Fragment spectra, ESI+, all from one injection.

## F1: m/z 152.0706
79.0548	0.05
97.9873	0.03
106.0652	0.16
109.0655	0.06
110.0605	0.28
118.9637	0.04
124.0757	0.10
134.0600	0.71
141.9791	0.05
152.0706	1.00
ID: Ion formula C8H10NO2+; adduct and structure open. Estimated probability 1.00. Retention time: 1.9 min.
Possible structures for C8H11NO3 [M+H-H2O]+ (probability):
pyridoxine, Cc1ncc(CO)c(CO)c1O (30%)
other (70%)
Annotated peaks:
79.0548 = C6H7+
106.0652 = C7H8N+
109.0655 = C7H9O+
110.0605 = C6H8NO+
124.0757 = C7H10NO+
134.0600 = C8H8NO+
152.0706 = C8H10NO2+ precursor

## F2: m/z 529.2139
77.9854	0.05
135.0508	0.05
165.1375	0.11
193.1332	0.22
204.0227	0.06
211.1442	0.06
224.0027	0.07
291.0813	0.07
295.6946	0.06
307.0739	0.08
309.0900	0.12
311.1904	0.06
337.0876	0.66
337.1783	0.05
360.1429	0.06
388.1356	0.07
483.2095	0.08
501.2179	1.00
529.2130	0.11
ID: Unassigned. Retention time: 1.8 min.

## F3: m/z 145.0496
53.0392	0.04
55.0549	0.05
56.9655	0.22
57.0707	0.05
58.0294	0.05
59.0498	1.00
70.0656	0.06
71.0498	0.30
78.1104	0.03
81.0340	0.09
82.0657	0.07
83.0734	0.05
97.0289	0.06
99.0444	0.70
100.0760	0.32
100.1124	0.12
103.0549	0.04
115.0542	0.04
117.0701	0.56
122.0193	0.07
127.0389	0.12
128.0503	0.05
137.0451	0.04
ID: Ion formula C6H9O4+; adduct and structure open. Possibly formed in the source. Estimated probability 1.00. Retention time: 1.8 min.
Annotated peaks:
53.0392 = C4H5+
55.0549 = C4H7+
57.0707 = C4H9+
59.0498 = C3H7O+
71.0498 = C4H7O+
81.0340 = C5H5O+
97.0289 = C5H5O2+
99.0444 = C5H7O2+
127.0389 = C6H7O3+

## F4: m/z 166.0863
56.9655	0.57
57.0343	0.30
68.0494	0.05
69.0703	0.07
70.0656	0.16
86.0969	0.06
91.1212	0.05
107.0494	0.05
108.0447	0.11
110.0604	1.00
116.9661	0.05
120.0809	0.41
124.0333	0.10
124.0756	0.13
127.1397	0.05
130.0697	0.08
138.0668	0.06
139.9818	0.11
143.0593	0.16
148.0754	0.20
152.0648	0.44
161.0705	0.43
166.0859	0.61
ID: Ion C9H12NO2+, likely [M+H]+ of C9H11NO2; structure open. Estimated probability 0.95. Retention time: 1.8 min.
Possible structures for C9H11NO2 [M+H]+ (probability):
parapropamol, CCC(=O)Nc1ccc(O)cc1 (25%)
other (75%)
Annotated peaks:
57.0343 = C3H5O+
68.0494 = C4H6N+
69.0703 = C5H9+
70.0656 = C4H8N+
107.0494 = C7H7O+
108.0447 = C6H6NO+
110.0604 = C6H8NO+
120.0809 = C8H10N+
124.0756 = C7H10NO+
148.0754 = C9H10NO+
166.0859 = C9H12NO2+ precursor

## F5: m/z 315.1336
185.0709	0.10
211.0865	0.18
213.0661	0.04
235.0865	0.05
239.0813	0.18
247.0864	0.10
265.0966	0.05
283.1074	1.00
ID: Ion C17H19N2O4+, likely [M+H]+ of C17H18N2O4; structure open. Likely class: Harmala alkaloids. Estimated probability 0.99. Retention time: 1.8 min.
Possible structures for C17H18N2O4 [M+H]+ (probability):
COC(CC(=O)c1nccc2c1[nH]c1ccccc12)C(O)CO (in silico) (18%)
other (82%)
Annotated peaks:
185.0709 = C11H9N2O+
211.0865 = C13H11N2O+
235.0865 = C15H11N2O+
239.0813 = C14H11N2O2+
247.0864 = C16H11N2O+
265.0966 = C16H13N2O2+
283.1074 = C16H15N2O3+

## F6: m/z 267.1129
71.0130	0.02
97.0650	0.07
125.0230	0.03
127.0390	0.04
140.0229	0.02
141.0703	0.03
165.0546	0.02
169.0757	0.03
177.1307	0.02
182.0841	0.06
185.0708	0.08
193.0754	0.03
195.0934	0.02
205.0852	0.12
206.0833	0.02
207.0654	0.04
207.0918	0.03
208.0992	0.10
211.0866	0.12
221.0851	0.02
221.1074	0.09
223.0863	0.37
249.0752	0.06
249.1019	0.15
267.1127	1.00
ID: Ion C16H15N2O2+, likely [M+H]+ of C16H14N2O2; structure open. Estimated probability 0.73. Retention time: 1.8 min.
Possible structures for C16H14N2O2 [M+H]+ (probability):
CC(=O)CCC(=O)c1nccc2c1[nH]c1ccccc12 (in silico) (7%)
O=CCCCC(=O)c1nccc2c1[nH]c1ccccc12 (in silico) (7%)
other (86%)
Annotated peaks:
71.0130 = C3H3O2+
97.0650 = C6H9O+
141.0703 = C11H9+
169.0757 = C11H9N2+
182.0841 = C12H10N2+•
185.0708 = C11H9N2O+
193.0754 = C13H9N2+
208.0992 = C14H12N2+•
211.0866 = C13H11N2O+
221.1074 = C15H13N2+
223.0863 = C14H11N2O+
249.1019 = C16H13N2O+
267.1127 = C16H15N2O2+ precursor

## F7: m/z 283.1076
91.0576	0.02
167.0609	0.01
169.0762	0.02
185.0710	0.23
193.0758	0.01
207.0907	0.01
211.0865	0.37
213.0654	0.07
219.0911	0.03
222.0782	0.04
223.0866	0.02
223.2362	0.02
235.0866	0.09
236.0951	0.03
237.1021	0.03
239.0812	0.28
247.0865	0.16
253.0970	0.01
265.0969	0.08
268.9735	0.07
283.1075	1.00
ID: Ion formula C16H15N2O3+; adduct and structure open. Estimated probability 1.00. Retention time: 1.8 min.
Annotated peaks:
167.0609 = C11H7N2+
169.0762 = C11H9N2+
185.0710 = C11H9N2O+
193.0758 = C13H9N2+
211.0865 = C13H11N2O+
213.0654 = C12H9N2O2+
219.0911 = C15H11N2+
222.0782 = C14H10N2O+•
223.0866 = C14H11N2O+
235.0866 = C15H11N2O+
237.1021 = C15H13N2O+
239.0812 = C14H11N2O2+
247.0865 = C16H11N2O+
265.0969 = C16H13N2O2+
283.1075 = C16H15N2O3+ precursor

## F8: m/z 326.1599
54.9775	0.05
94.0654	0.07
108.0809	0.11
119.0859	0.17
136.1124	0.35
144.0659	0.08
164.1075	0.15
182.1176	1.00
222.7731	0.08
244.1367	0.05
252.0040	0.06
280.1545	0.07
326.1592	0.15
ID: Ion C16H24NO6+, likely [M+H]+ of C16H23NO6; structure open. Estimated probability 0.94. Retention time: 1.8 min.
Possible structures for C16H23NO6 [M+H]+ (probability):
Monocrotaline, CC1C(=O)OC2CCN3CC=C(COC(=O)C(C)(O)C1(C)O)C23 (21%)
other (79%)
Annotated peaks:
94.0654 = C6H8N+
108.0809 = C7H10N+
119.0859 = C9H11+
136.1124 = C9H14N+
144.0659 = C6H10NO3+
164.1075 = C10H14NO+
182.1176 = C10H16NO2+
280.1545 = C15H22NO4+
326.1592 = C16H24NO6+ precursor

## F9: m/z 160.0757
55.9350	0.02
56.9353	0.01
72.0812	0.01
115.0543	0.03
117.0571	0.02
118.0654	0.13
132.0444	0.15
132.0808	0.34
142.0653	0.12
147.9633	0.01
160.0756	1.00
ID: Ion formula C10H10NO+; adduct and structure open. Estimated probability 1.00. Retention time: 1.8 min.
Annotated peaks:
115.0543 = C9H7+
118.0654 = C8H8N+
132.0444 = C8H6NO+
132.0808 = C9H10N+
142.0653 = C10H8N+
160.0756 = C10H10NO+ precursor

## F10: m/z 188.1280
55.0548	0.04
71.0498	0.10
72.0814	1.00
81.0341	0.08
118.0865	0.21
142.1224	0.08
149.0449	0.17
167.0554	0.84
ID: Ion C9H18NO3+, likely [M+H]+ of C9H17NO3; structure open. Likely class: Carboxylic acids and derivatives. Estimated probability 0.97. Retention time: 1.8 min.
Possible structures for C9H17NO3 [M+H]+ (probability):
3-methyl-2-(2-methylpropanoylamino)butanoic acid, CC(C)C(=O)NC(C(=O)O)C(C)C (7%)
2-(butanoylamino)pentanoic acid, CCCC(=O)NC(CCC)C(=O)O (3%)
other (90%)
Annotated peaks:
71.0498 = C4H7O+
72.0814 = C4H10N+
81.0341 = C5H5O+
118.0865 = C5H12NO2+
142.1224 = C8H16NO+

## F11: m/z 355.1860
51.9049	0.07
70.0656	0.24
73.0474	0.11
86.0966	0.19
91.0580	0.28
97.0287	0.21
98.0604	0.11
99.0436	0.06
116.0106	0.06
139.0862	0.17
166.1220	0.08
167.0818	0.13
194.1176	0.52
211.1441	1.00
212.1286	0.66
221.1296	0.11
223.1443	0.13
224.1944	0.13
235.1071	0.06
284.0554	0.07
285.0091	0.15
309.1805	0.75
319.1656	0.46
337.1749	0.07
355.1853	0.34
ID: Ion C17H27N2O6+, likely [M+H]+ of C17H26N2O6; structure open. Estimated probability 0.81. Retention time: 1.9 min.
Possible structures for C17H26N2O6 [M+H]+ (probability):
CC(C)CC1C(=O)N2CCCC2C2(O)OC(C(=O)O)(C(C)C)C(=O)N12 (26%)
other (74%)
Annotated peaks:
70.0656 = C4H8N+
86.0966 = C5H12N+
97.0287 = C5H5O2+
98.0604 = C5H8NO+
99.0436 = C5H7O2+
139.0862 = C7H11N2O+
166.1220 = C10H16NO+
167.0818 = C8H11N2O2+
194.1176 = C11H16NO2+
211.1441 = C11H19N2O2+
212.1286 = C11H18NO3+
221.1296 = C12H17N2O2+
223.1443 = C12H19N2O2+
309.1805 = C16H25N2O4+
319.1656 = C17H23N2O4+
355.1853 = C17H27N2O6+ precursor

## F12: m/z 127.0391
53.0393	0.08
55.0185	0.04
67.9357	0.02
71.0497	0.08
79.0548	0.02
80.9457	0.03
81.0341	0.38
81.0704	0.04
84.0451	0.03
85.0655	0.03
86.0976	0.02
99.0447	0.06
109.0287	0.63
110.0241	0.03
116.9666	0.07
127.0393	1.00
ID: Ion formula C6H7O3+; adduct and structure open. Estimated probability 1.00. Retention time: 1.9 min.
Annotated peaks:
53.0393 = C4H5+
55.0185 = C3H3O+
71.0497 = C4H7O+
81.0341 = C5H5O+
99.0447 = C5H7O2+
109.0287 = C6H5O2+
127.0393 = C6H7O3+ precursor

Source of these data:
The study covers: Botrytis cinerea, Bacillus subtilis
Instrument: Q Exactive HF
Study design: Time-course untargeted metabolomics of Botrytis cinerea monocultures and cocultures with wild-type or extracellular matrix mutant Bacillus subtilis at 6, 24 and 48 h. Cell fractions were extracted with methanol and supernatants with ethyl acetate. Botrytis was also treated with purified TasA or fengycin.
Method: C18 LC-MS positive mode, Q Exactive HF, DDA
Dataset: Botrytis-Bacillus - Interaction
Accession: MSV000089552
